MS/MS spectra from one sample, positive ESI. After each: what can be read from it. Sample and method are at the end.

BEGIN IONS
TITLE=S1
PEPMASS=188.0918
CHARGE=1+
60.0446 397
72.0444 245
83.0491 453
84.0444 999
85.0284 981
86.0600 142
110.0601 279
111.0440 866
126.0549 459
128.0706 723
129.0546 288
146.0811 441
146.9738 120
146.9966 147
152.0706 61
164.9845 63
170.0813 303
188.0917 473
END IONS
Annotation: The ion is C8H14NO4+. (p = 1.00). It comes off at 1.7 min.
Peak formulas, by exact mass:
188.0917 precursor
170.0813 C8H12NO3+ loss of H2O
152.0706 C8H10NO2+ loss of 2 H2O
146.0811 C6H12NO3+ loss of C2H2O
129.0546 C6H9O3+ loss of C2H5NO
128.0706 C6H10NO2+ loss of C2H4O2
126.0549 C6H8NO2+ loss of C2H6O2
111.0440 C6H7O2+ loss of C2H7NO2
110.0601 C6H8NO+ loss of C2H6O3
86.0600 C4H8NO+
85.0284 C4H5O2+
84.0444 C4H6NO+
83.0491 C5H7O+
72.0444 C3H6NO+
60.0446 C2H6NO+

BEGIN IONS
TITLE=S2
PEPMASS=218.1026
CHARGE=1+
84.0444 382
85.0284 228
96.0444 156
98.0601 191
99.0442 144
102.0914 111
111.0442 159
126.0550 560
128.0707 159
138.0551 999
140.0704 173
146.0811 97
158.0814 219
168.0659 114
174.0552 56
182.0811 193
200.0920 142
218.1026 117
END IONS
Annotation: The ion is C9H16NO5+. May be an in-source fragment. (p = 1.00). It comes off at 2.1 min.
Peak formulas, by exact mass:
218.1026 precursor
200.0920 C9H14NO4+ loss of H2O
182.0811 C9H12NO3+ loss of 2 H2O
168.0659 C8H10NO3+ loss of CH6O2
158.0814 C7H12NO3+ loss of C2H4O2
146.0811 C6H12NO3+ loss of C3H4O2
140.0704 C7H10NO2+ loss of C2H6O3
138.0551 C7H8NO2+ loss of C2H8O3
128.0707 C6H10NO2+ loss of C3H6O3
126.0550 C6H8NO2+ loss of C3H8O3
111.0442 C6H7O2+
102.0914 C5H12NO+
99.0442 C5H7O2+
98.0601 C5H8NO+
96.0444 C5H6NO+
85.0284 C4H5O2+
84.0444 C4H6NO+

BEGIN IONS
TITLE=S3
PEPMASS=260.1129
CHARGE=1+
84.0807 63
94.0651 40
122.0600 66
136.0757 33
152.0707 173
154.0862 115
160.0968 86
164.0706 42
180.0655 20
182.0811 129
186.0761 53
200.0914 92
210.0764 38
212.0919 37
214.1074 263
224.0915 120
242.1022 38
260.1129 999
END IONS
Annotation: C11H18NO6+; most likely C11H17NO6 as [M+H]+. No structure assigned. (p = 0.96). It comes off at 1.7 min.
Peak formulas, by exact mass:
260.1129 precursor
242.1022 C11H16NO5+ loss of H2O
224.0915 C11H14NO4+ loss of 2 H2O
214.1074 C10H16NO4+ loss of CH2O2
212.0919 C10H14NO4+ loss of CH4O2
210.0764 C10H12NO4+ loss of CH6O2
200.0914 C9H14NO4+ loss of C2H4O2
186.0761 C8H12NO4+ loss of C3H6O2
182.0811 C9H12NO3+ loss of C2H6O3
180.0655 C9H10NO3+ loss of C2H8O3
164.0706 C9H10NO2+ loss of C2H8O4
160.0968 C7H14NO3+
154.0862 C8H12NO2+
152.0707 C8H10NO2+
136.0757 C8H10NO+
122.0600 C7H8NO+
94.0651 C6H8N+
84.0807 C5H10N+

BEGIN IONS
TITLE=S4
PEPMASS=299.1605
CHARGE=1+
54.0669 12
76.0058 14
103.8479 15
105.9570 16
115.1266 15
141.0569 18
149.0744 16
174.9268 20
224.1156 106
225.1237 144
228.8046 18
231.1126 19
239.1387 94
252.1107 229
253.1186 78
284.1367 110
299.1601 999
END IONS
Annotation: C14H23N2O5+; most likely C14H22N2O5 as [M+H]+. No structure assigned. (p = 0.94). It comes off at 2.7 min.
Peak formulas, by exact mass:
299.1601 precursor
284.1367 C13H20N2O5+•
253.1186 C12H17N2O4+ loss of C2H6O
252.1107 C12H16N2O4+•
239.1387 C12H19N2O3+ loss of C2H4O2
231.1126 C13H15N2O2+ loss of CH8O3
225.1237 C11H17N2O3+ loss of C3H6O2
224.1156 C11H16N2O3+•

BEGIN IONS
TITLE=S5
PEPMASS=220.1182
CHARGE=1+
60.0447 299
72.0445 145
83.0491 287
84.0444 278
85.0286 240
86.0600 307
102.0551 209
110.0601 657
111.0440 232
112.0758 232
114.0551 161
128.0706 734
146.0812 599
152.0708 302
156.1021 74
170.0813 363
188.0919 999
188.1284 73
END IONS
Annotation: C9H18NO5+; most likely C9H17NO5 as [M+H]+. No structure assigned. Class: Organooxygen compounds. (p = 0.97). It comes off at 2.2 min.
Peak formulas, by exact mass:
188.0919 C8H14NO4+ loss of CH4O
170.0813 C8H12NO3+ loss of CH6O2
156.1021 C8H14NO2+ loss of CH2O2 + H2O
152.0708 C8H10NO2+ loss of CH8O3
146.0812 C6H12NO3+ loss of C3H6O2
128.0706 C6H10NO2+ loss of C3H8O3
114.0551 C5H8NO2+
112.0758 C6H10NO+
111.0440 C6H7O2+
110.0601 C6H8NO+
102.0551 C4H8NO2+
86.0600 C4H8NO+
85.0286 C4H5O2+
84.0444 C4H6NO+
83.0491 C5H7O+
72.0445 C3H6NO+
60.0447 C2H6NO+

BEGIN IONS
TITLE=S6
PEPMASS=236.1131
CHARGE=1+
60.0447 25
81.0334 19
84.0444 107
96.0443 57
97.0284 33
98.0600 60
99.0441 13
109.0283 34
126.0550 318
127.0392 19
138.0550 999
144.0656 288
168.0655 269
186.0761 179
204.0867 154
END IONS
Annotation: Methyl 2-acetamido-2-deoxy-beta-D-glucopyranoside, C9H17NO6, [M+H]+, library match (level 2). SMILES COC1OC(CO)C(O)C(O)C1NC(C)=O Isomers are not excluded. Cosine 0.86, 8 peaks. It comes off at 1.5 min.
Peak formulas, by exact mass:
204.0867 C8H14NO5+ HexNAc oxonium
186.0761 C8H12NO4+ loss of CH6O2
168.0655 C8H10NO3+ loss of CH8O3
144.0656 C6H10NO3+ loss of C3H8O3
138.0550 C7H8NO2+ loss of C2H10O4
126.0550 C6H8NO2+
96.0443 C5H6NO+
84.0444 C4H6NO+

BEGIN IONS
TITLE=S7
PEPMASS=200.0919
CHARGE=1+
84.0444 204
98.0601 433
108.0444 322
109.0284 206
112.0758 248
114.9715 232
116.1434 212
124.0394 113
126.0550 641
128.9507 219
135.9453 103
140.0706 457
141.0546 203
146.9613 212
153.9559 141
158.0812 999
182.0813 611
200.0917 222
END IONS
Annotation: The ion is C9H14NO4+. (p = 1.00). It comes off at 3.3 min.
Peak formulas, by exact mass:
200.0917 precursor
182.0813 C9H12NO3+ loss of H2O
158.0812 C7H12NO3+ loss of C2H2O
141.0546 C7H9O3+ loss of C2H5NO
140.0706 C7H10NO2+ loss of C2H4O2
126.0550 C6H8NO2+ loss of C3H6O2
124.0394 C6H6NO2+ loss of C3H8O2
112.0758 C6H10NO+ loss of C3H4O3
109.0284 C6H5O2+ loss of C3H9NO2
108.0444 C6H6NO+ loss of C3H8O3
98.0601 C5H8NO+
84.0444 C4H6NO+

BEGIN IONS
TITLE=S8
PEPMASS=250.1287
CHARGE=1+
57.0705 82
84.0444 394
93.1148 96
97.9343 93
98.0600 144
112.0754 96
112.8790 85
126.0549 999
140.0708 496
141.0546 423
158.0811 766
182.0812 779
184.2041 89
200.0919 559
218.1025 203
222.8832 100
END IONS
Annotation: C10H20NO6+; most likely C10H19NO6 as [M+H]+. No structure assigned. Class: Organooxygen compounds. (p = 0.96). It comes off at 3.3 min.
Peak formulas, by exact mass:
218.1025 C9H16NO5+ loss of CH4O
200.0919 C9H14NO4+ loss of CH6O2
182.0812 C9H12NO3+ loss of CH8O3
158.0811 C7H12NO3+ loss of C3H8O3
141.0546 C7H9O3+
140.0708 C7H10NO2+
126.0549 C6H8NO2+
112.0754 C6H10NO+
98.0600 C5H8NO+
84.0444 C4H6NO+
57.0705 C4H9+

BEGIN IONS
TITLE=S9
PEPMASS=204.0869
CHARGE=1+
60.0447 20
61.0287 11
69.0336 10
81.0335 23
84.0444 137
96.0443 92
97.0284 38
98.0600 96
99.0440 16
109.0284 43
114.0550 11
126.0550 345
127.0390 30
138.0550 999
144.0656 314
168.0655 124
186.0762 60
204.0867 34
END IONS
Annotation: The ion is C8H14NO5+. May be an in-source fragment. (p = 1.00). It comes off at 1.5 min.
Peak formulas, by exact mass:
204.0867 precursor
186.0762 C8H12NO4+ loss of H2O
168.0655 C8H10NO3+ loss of 2 H2O
144.0656 C6H10NO3+ loss of C2H4O2
138.0550 C7H8NO2+ loss of CH6O3
126.0550 C6H8NO2+ loss of C2H6O3
109.0284 C6H5O2+ loss of C2H9NO3
98.0600 C5H8NO+
96.0443 C5H6NO+
84.0444 C4H6NO+

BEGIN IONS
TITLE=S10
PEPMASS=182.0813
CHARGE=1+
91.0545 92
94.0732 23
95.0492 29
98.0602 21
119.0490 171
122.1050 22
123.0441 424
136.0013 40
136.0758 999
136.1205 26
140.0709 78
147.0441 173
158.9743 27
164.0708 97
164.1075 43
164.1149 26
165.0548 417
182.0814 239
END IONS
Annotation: Neutral formula C9H11NO3 ([M+H]+); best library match Tyrosine, SMILES c1cc(CC(N)C(=O)O)ccc1O. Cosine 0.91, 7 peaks. It comes off at 1.7 min.
Peak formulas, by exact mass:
182.0814 precursor
165.0548 C9H9O3+ loss of NH3
147.0441 C9H7O2+ loss of H2O + NH3
136.0758 C8H10NO+ loss of CH2O2
123.0441 C7H7O2+ loss of C2H5NO
119.0490 C8H7O+ loss of CH5NO2
95.0492 C6H7O+ loss of C3H5NO2
91.0545 C7H7+ loss of C2H5NO3

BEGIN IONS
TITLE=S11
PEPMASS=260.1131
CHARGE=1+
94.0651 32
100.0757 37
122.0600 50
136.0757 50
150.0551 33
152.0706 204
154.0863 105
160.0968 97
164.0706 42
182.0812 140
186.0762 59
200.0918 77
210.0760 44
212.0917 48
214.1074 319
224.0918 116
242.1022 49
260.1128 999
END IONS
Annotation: C11H18NO6+; most likely C11H17NO6 as [M+H]+. No structure assigned. (p = 0.97). It comes off at 2.2 min.
Peak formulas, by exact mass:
260.1128 precursor
242.1022 C11H16NO5+ loss of H2O
224.0918 C11H14NO4+ loss of 2 H2O
214.1074 C10H16NO4+ loss of CH2O2
212.0917 C10H14NO4+ loss of CH4O2
210.0760 C10H12NO4+ loss of CH6O2
200.0918 C9H14NO4+ loss of C2H4O2
186.0762 C8H12NO4+ loss of C3H6O2
182.0812 C9H12NO3+ loss of C2H6O3
164.0706 C9H10NO2+ loss of C2H8O4
160.0968 C7H14NO3+
154.0863 C8H12NO2+
152.0706 C8H10NO2+
150.0551 C8H8NO2+
136.0757 C8H10NO+
122.0600 C7H8NO+
100.0757 C5H10NO+
94.0651 C6H8N+

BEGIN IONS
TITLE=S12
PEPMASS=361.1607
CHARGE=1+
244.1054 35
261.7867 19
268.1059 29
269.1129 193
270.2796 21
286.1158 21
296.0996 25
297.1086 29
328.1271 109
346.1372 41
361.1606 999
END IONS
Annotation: C15H25N2O8+; most likely C15H24N2O8 as [M+H]+. No structure assigned. (p = 0.93). It comes off at 2.2 min.
Peak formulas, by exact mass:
361.1606 precursor
346.1372 C14H22N2O8+•
328.1271 C14H20N2O7+•
297.1086 C13H17N2O6+ loss of C2H8O2
296.0996 C13H16N2O6+•
286.1158 C12H18N2O6+•
269.1129 C12H17N2O5+ loss of C3H8O3
268.1059 C12H16N2O5+•
244.1054 C10H16N2O5+•

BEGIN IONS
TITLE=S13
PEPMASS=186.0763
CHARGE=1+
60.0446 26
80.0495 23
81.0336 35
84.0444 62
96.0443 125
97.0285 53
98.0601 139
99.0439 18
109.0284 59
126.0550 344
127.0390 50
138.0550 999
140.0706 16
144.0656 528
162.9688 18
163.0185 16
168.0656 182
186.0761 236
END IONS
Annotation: The ion is C8H12NO4+. May be an in-source fragment. (p = 1.00). It comes off at 1.5 min.
Peak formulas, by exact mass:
186.0761 precursor
168.0656 C8H10NO3+ loss of H2O
144.0656 C6H10NO3+ loss of C2H2O
138.0550 C7H8NO2+ loss of CH4O2
127.0390 C6H7O3+ loss of C2H5NO
126.0550 C6H8NO2+ loss of C2H4O2
109.0284 C6H5O2+ loss of C2H7NO2
98.0601 C5H8NO+ loss of C3H4O3
97.0285 C5H5O2+ loss of C3H7NO2
96.0443 C5H6NO+ loss of C3H6O3
84.0444 C4H6NO+

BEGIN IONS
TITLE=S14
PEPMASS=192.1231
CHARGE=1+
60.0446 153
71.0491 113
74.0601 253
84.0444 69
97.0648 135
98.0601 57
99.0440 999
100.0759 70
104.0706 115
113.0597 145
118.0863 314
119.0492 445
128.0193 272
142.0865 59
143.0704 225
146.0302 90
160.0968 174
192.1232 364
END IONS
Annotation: The ion is C8H18NO4+. (p = 1.00). It comes off at 1.8 min.
Peak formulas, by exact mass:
192.1232 precursor
160.0968 C7H14NO3+ loss of CH4O
143.0704 C7H11O3+ loss of CH7NO
142.0865 C7H12NO2+ loss of CH6O2
118.0863 C5H12NO2+ loss of C3H6O2
113.0597 C6H9O2+ loss of C2H9NO2
104.0706 C4H10NO2+ loss of C4H8O2
100.0759 C5H10NO+ loss of C3H8O3
99.0440 C5H7O2+ loss of C3H11NO2
98.0601 C5H8NO+ loss of C3H10O3
97.0648 C6H9O+ loss of C2H9NO3
84.0444 C4H6NO+
74.0601 C3H8NO+
71.0491 C4H7O+
60.0446 C2H6NO+

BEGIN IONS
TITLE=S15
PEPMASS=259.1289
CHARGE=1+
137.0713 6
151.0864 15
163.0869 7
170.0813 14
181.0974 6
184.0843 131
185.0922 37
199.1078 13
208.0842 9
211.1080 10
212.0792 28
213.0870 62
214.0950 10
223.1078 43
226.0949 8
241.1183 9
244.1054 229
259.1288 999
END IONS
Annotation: C11H19N2O5+; most likely C11H18N2O5 as [M+H]+. No structure assigned. (p = 1.00). It comes off at 1.5 min.
Candidates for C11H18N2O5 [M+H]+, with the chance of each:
aplysiapalythine C, CN=C1CC(O)(CO)CC(NCC(=O)O)=C1OC, p=0.29
COC1=C(NC=C(O)CO)CC(O)(CO)CC1=N (in silico), p=0.06
other, p=0.65
Peak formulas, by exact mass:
259.1288 precursor
244.1054 C10H16N2O5+•
241.1183 C11H17N2O4+ loss of H2O
223.1078 C11H15N2O3+ loss of 2 H2O
213.0870 C9H13N2O4+ loss of C2H6O
212.0792 C9H12N2O4+•
211.1080 C10H15N2O3+ loss of CH4O2
199.1078 C9H15N2O3+ loss of C2H4O2
185.0922 C8H13N2O3+ loss of C3H6O2
184.0843 C8H12N2O3+•
170.0813 C8H12NO3+ loss of C3H7NO2
151.0864 C8H11N2O+

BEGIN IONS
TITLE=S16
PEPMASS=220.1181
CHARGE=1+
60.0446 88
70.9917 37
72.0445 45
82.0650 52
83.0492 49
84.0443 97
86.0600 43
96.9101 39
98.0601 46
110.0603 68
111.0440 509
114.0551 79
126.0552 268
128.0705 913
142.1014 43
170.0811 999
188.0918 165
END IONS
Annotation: The ion is C9H18NO5+. (p = 1.00). It comes off at 2.8 min.
Peak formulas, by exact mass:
188.0918 C8H14NO4+ loss of CH4O
170.0811 C8H12NO3+ loss of CH6O2
128.0705 C6H10NO2+ loss of C3H8O3
126.0552 C6H8NO2+ loss of C3H10O3
114.0551 C5H8NO2+
111.0440 C6H7O2+
110.0603 C6H8NO+
98.0601 C5H8NO+
86.0600 C4H8NO+
84.0443 C4H6NO+
83.0492 C5H7O+
82.0650 C5H8N+
72.0445 C3H6NO+
60.0446 C2H6NO+

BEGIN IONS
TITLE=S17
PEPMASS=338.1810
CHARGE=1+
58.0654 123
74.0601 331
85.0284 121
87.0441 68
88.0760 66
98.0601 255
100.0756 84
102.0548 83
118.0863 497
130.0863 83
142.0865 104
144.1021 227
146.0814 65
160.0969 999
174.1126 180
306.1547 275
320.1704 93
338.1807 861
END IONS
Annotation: The ion is C14H28NO8+. (p = 0.97). It comes off at 2.1 min.
Peak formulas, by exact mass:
338.1807 precursor
320.1704 C14H26NO7+ loss of H2O
306.1547 C13H24NO7+ loss of CH4O
174.1126 C8H16NO3+
160.0969 C7H14NO3+
146.0814 C6H12NO3+
144.1021 C7H14NO2+
142.0865 C7H12NO2+
130.0863 C6H12NO2+
118.0863 C5H12NO2+
102.0548 C4H8NO2+
100.0756 C5H10NO+
98.0601 C5H8NO+
88.0760 C4H10NO+
87.0441 C4H7O2+
85.0284 C4H5O2+
74.0601 C3H8NO+
58.0654 C3H8N+

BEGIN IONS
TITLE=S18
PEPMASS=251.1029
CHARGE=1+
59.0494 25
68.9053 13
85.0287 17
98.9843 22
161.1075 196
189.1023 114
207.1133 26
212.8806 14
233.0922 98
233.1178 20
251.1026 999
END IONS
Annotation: C12H15N2O4+; most likely C12H14N2O4 as [M+H]+. No structure assigned. (p = 0.86). It comes off at 3.2 min.
Candidates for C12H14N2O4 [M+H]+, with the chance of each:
CN1c2nc(C(=O)O)c(C(=O)O)cc2CC1(C)C, p=0.13
other, p=0.87
Peak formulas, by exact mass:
251.1026 precursor
233.0922 C12H13N2O3+ loss of H2O
207.1133 C11H15N2O2+ loss of CO2
189.1023 C11H13N2O+ loss of CH2O3
161.1075 C10H13N2+ loss of C2H2O4
85.0287 C4H5O2+
59.0494 C3H7O+

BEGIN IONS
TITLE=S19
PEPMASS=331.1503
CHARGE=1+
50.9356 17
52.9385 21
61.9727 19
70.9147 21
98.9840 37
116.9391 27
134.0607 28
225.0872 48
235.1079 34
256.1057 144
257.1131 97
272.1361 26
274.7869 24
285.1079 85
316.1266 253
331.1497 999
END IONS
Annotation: C14H23N2O7+; most likely C14H22N2O7 as [M+H]+. No structure assigned. Class: Carboxylic acids and derivatives. (p = 0.94). It comes off at 2.0 min.
Peak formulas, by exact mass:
331.1497 precursor
316.1266 C13H20N2O7+•
285.1079 C12H17N2O6+ loss of C2H6O
272.1361 C12H20N2O5+•
257.1131 C11H17N2O5+ loss of C3H6O2
256.1057 C11H16N2O5+•
235.1079 C12H15N2O3+ loss of C2H8O4
225.0872 C10H13N2O4+
134.0607 C8H8NO+

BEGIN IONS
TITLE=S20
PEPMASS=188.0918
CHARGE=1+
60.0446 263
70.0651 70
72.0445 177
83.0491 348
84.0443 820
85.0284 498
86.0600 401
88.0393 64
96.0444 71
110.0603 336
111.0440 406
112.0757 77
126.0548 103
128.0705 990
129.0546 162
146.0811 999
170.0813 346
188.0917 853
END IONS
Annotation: The ion is C8H14NO4+. (p = 1.00). It comes off at 2.3 min.
Peak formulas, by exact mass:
188.0917 precursor
170.0813 C8H12NO3+ loss of H2O
146.0811 C6H12NO3+ loss of C2H2O
129.0546 C6H9O3+ loss of C2H5NO
128.0705 C6H10NO2+ loss of C2H4O2
126.0548 C6H8NO2+ loss of C2H6O2
112.0757 C6H10NO+ loss of C2H4O3
111.0440 C6H7O2+ loss of C2H7NO2
110.0603 C6H8NO+ loss of C2H6O3
96.0444 C5H6NO+ loss of C3H8O3
88.0393 C3H6NO2+
86.0600 C4H8NO+
85.0284 C4H5O2+
84.0443 C4H6NO+
83.0491 C5H7O+
72.0445 C3H6NO+
70.0651 C4H8N+
60.0446 C2H6NO+

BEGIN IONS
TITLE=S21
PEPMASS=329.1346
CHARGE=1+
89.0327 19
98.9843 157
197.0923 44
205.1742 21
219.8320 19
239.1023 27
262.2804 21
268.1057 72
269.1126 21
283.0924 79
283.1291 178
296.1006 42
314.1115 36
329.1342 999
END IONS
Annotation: C14H21N2O7+; most likely C14H20N2O7 as [M+H]+. No structure assigned. (p = 0.95). It comes off at 1.5 min.
Candidates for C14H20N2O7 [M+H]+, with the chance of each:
CC=C(NC1=C(OC)C(=NCC(=O)O)CC(O)(CO)C1)C(=O)O, p=0.48
COC1=C(NCC(=O)O)CC(=CO)C=C1NC(C(=O)O)C(C)O, p=0.10
other, p=0.42
Peak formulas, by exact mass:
329.1342 precursor
314.1115 C13H18N2O7+•
296.1006 C13H16N2O6+•
283.1291 C13H19N2O5+ loss of CH2O2
283.0924 C12H15N2O6+ loss of C2H6O
269.1126 C12H17N2O5+ loss of C2H4O2
268.1057 C12H16N2O5+•
239.1023 C11H15N2O4+ loss of C3H6O3
197.0923 C9H13N2O3+

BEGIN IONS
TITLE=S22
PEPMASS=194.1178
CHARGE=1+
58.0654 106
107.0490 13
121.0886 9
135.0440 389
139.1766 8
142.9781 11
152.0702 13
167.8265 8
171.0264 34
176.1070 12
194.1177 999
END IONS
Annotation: C11H16NO2+; most likely C11H16NO2 as [M]+. No structure assigned. (p = 0.87). It comes off at 2.9 min.
Candidates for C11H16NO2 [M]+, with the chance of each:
(4-carboxyphenyl)methyl-trimethylazanium, C[N+](C)(C)Cc1ccc(C(=O)O)cc1, p=0.54
(3-carboxyphenyl)methyl-trimethylazanium, C[N+](C)(C)Cc1cccc(C(=O)O)c1, p=0.06
other, p=0.40
Peak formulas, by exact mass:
194.1177 precursor
135.0440 C8H7O2+ loss of C3H9N
58.0654 C3H8N+

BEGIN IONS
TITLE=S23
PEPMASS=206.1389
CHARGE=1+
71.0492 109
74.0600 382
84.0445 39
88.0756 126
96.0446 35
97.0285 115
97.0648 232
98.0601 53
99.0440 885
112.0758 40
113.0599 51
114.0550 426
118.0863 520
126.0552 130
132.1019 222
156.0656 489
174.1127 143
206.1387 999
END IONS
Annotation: The ion is C9H20NO4+. (p = 0.94). It comes off at 2.1 min.
Peak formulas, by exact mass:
206.1387 precursor
174.1127 C8H16NO3+ loss of CH4O
132.1019 C6H14NO2+ loss of C3H6O2
126.0552 C6H8NO2+ loss of C3H12O2
118.0863 C5H12NO2+ loss of C4H8O2
113.0599 C6H9O2+ loss of C3H11NO2
112.0758 C6H10NO+ loss of C3H10O3
99.0440 C5H7O2+
98.0601 C5H8NO+
97.0648 C6H9O+
97.0285 C5H5O2+
88.0756 C4H10NO+
84.0445 C4H6NO+
74.0600 C3H8NO+
71.0492 C4H7O+

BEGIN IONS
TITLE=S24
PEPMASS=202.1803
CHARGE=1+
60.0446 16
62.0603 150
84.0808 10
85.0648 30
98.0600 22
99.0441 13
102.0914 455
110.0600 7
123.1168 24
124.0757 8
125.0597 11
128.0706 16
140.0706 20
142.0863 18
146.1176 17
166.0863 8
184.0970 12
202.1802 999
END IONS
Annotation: C11H23NO2, seen as [M+H]+. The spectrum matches 4-Hydroxy-1-(2-hydroxyethyl)-2,2,6,6-tetramethylpiperidine, CC1(C)CC(O)CC(C)(C)N1CCO (MSI level 2). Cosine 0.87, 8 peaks. It comes off at 1.5 min.
Peak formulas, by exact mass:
202.1802 precursor
146.1176 C7H16NO2+ loss of C4H8
123.1168 C9H15+ loss of C2H9NO2
102.0914 C5H12NO+
85.0648 C5H9O+
84.0808 C5H10N+ tetrahydropyridinium (piperidine type)
62.0603 C2H8NO+

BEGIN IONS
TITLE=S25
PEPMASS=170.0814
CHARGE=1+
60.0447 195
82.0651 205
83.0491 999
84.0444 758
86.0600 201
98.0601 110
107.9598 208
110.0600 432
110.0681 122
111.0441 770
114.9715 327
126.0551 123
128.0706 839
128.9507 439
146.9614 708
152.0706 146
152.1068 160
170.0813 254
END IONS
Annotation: The ion is C8H12NO3+. (p = 1.00). It comes off at 2.1 min.
Peak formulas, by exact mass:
170.0813 precursor
152.0706 C8H10NO2+ loss of H2O
128.0706 C6H10NO2+ loss of C2H2O
126.0551 C6H8NO2+ loss of C2H4O
111.0441 C6H7O2+ loss of C2H5NO
110.0600 C6H8NO+ loss of C2H4O2
98.0601 C5H8NO+ loss of C3H4O2
86.0600 C4H8NO+ loss of C4H4O2
84.0444 C4H6NO+ loss of C4H6O2
83.0491 C5H7O+ loss of C3H5NO2
82.0651 C5H8N+ loss of C3H4O3
60.0447 C2H6NO+

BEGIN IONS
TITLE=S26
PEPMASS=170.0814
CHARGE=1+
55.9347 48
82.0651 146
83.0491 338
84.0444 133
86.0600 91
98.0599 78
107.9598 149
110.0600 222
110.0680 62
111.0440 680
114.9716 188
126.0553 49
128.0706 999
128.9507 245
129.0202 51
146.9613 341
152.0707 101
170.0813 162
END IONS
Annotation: The ion is C8H12NO3+. (p = 1.00). It comes off at 2.7 min.
Peak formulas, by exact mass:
170.0813 precursor
152.0707 C8H10NO2+ loss of H2O
128.0706 C6H10NO2+ loss of C2H2O
126.0553 C6H8NO2+ loss of C2H4O
111.0440 C6H7O2+ loss of C2H5NO
110.0600 C6H8NO+ loss of C2H4O2
98.0599 C5H8NO+ loss of C3H4O2
86.0600 C4H8NO+ loss of C4H4O2
84.0444 C4H6NO+ loss of C4H6O2
83.0491 C5H7O+ loss of C3H5NO2
82.0651 C5H8N+ loss of C3H4O3

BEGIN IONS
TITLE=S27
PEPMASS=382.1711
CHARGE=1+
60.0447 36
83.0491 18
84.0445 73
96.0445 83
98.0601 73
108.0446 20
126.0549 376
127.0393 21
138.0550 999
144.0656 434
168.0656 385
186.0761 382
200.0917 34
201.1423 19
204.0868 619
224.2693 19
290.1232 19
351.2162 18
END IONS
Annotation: C15H28NO10+; most likely C15H27NO10 as [M+H]+. No structure assigned. (p = 0.99). It comes off at 2.1 min.
Peak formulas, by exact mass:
204.0868 C8H14NO5+
186.0761 C8H12NO4+
168.0656 C8H10NO3+
144.0656 C6H10NO3+
138.0550 C7H8NO2+
126.0549 C6H8NO2+
98.0601 C5H8NO+
96.0445 C5H6NO+
84.0445 C4H6NO+

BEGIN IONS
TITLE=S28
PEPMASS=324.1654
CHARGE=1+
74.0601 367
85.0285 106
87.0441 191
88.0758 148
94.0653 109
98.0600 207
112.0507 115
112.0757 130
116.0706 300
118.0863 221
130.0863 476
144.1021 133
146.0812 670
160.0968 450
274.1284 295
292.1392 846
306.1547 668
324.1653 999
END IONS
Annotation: The ion is C13H26NO8+. (p = 0.97). It comes off at 1.5 min.
Peak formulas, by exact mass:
324.1653 precursor
306.1547 C13H24NO7+ loss of H2O
292.1392 C12H22NO7+ loss of CH4O
274.1284 C12H20NO6+ loss of CH6O2
160.0968 C7H14NO3+
146.0812 C6H12NO3+
144.1021 C7H14NO2+
130.0863 C6H12NO2+
118.0863 C5H12NO2+
116.0706 C5H10NO2+
112.0757 C6H10NO+
98.0600 C5H8NO+
94.0653 C6H8N+
88.0758 C4H10NO+
87.0441 C4H7O2+
85.0285 C4H5O2+
74.0601 C3H8NO+

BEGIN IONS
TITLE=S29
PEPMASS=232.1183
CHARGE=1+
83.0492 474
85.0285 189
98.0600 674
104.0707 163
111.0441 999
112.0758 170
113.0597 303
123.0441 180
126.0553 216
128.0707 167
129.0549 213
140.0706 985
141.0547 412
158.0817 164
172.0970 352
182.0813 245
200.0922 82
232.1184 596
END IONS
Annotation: The ion is C10H18NO5+. (p = 1.00). It comes off at 2.0 min.
Peak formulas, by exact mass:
232.1184 precursor
200.0922 C9H14NO4+ loss of CH4O
182.0813 C9H12NO3+ loss of CH6O2
172.0970 C8H14NO3+ loss of C2H4O2
158.0817 C7H12NO3+ loss of C3H6O2
141.0547 C7H9O3+ loss of C3H9NO2
140.0706 C7H10NO2+ loss of C3H8O3
129.0549 C6H9O3+
128.0707 C6H10NO2+
126.0553 C6H8NO2+
123.0441 C7H7O2+
113.0597 C6H9O2+
112.0758 C6H10NO+
111.0441 C6H7O2+
104.0707 C4H10NO2+
98.0600 C5H8NO+
85.0285 C4H5O2+
83.0492 C5H7O+

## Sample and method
Listed for the study as a whole: Synechococcus, environmental samples
Mass spectrometer: Q Exactive
Preparation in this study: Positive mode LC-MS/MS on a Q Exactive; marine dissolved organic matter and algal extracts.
This injection: method: positive mode MS/MS, Q Exactive
Dataset: DOM Interlab-LCMS 2021 - lab22
